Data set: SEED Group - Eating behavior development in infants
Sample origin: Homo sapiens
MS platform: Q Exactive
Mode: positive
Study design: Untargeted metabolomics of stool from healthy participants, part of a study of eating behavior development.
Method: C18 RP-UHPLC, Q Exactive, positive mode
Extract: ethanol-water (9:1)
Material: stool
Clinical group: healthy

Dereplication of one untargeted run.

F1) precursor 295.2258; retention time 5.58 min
67.0545	718	C5H7+
71.0858	517	C5H11+
81.0700	999	C6H9+
83.0855	519	C6H11+
93.0698	774	C7H9+
95.0855	801	C7H11+
107.0855	556	C8H11+
111.0806	638	C7H11O+
133.1012	520
277.2157	984	C18H29O2+ (loss of H2O)
-> Composition C18H31O3+; not identified further. Estimated probability 1.00.

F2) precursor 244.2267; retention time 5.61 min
57.0703	39
62.0604	97	C2H8NO+
71.0858	24
81.0700	25
87.0441	78	C4H7O2+
184.2059	132	C12H26N+ (loss of C2H4O2)
202.2165	999	C12H28NO+ (loss of C2H2O)
203.2200	56
226.2166	123	C14H28NO+ (loss of H2O)
244.2270	337	C14H30NO2+ precursor
-> Likely formula C14H29NO2 ([M+H]+, ion C14H30NO2+). Estimated probability 0.99.
Chance of each structure for C14H29NO2 [M+H]+: CCCCCCCCCCN(CCO)C(C)=O (in silico), p=0.21; something else, p=0.79

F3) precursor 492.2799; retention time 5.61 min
81.0700	202	C6H9+
91.0542	200	C7H7+
93.0699	202	C7H9+
95.0855	206	C7H11+
105.0699	240	C8H9+
119.0855	477	C9H11+
133.1012	403
147.1168	270	C11H15+
175.1481	999	C13H19+
235.1692	198	C15H23O2+
-> Likely formula C23H38O10 ([M+NH4]+, ion C23H42NO10+). Likely class: Carboxylic acids and derivatives. Estimated probability 0.97.

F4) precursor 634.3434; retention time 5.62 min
131.0855	204	C10H11+
143.0856	199	C11H11+
145.1012	268	C11H13+
157.1013	210	C12H13+
183.1169	336	C14H15+
197.1325	194	C15H17+
199.1481	707	C15H19+
239.1794	350	C18H23+
257.1898	999	C18H25O+
317.2108	176	C20H29O3+
-> Likely formula C30H48O13 ([M+NH4]+, ion C30H52NO13+). Estimated probability 0.98.

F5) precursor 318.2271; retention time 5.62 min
67.0546	172	C5H7+
71.0494	380	C4H7O+
81.0700	391	C6H9+
95.0855	154	C7H11+
99.0804	128	C6H11O+
107.0855	137	C8H11+
111.1169	139	C8H15+
123.1168	537	C9H15+
163.1481	486	C12H19+
181.1587	999	C12H21O+
-> Likely formula C16H28O5 ([M+NH4]+, ion C16H32NO5+). Estimated probability 0.91.

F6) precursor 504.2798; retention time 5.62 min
95.0855	221	C7H11+
105.0699	207	C8H9+
119.0855	243	C9H11+
133.1012	281
145.1011	296	C11H13+
147.1168	401	C11H15+
187.1481	467	C14H19+
211.1482	202	C16H19+
229.1587	332	C16H21O+
247.1691	999	C16H23O2+
-> Likely formula C24H38O10 ([M+NH4]+, ion C24H42NO10+). Estimated probability 0.99.

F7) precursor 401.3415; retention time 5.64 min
81.0700	631	C6H9+
93.0698	389	C7H9+
95.0854	589	C7H11+
107.0855	466	C8H11+
119.0855	393	C9H11+
121.1010	442	C9H13+
205.1587	999	C14H21O+
265.1789	706
293.2106	523
383.3311	384	C27H43O+ (loss of H2O)
-> Composition C27H45O2+; not identified further. Estimated probability 0.98.
Chance of each structure for C27H44O2 [M+H]+: C=C1CCC(O)CC1=CC=C1CCCC2(C)C1CCC2C(C)CCCC(C)CO, p=0.05; Calcidiol, C=C1CCC(O)CC1=CC=C1CCCC2(C)C1CCC2C(C)CCCC(C)(C)O, p=0.05; C#CC(O)CCC(C)C1CCC2C3CCC4CC(C)(O)CCC4(C)C3CCC12C, p=0.04; 24-oxocholest-25-en-3beta-ol, C=C(C)C(=O)CCC(C)C1CCC2C3CCC4CC(O)CCC4(C)C3CCC12C, p=0.03; something else, p=0.83

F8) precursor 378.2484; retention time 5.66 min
67.0545	155	C5H7+
69.0338	532	C4H5O+
79.0544	272	C6H7+
81.0700	237	C6H9+
85.0648	516	C5H9O+
97.1011	201	C7H13+
107.0854	613	C8H11+
125.0960	273	C8H13O+
185.1171	999	C10H17O3+
245.1380	197	C12H21O5+
-> Likely formula C18H32O7 ([M+NH4]+, ion C18H36NO7+). Estimated probability 0.99.
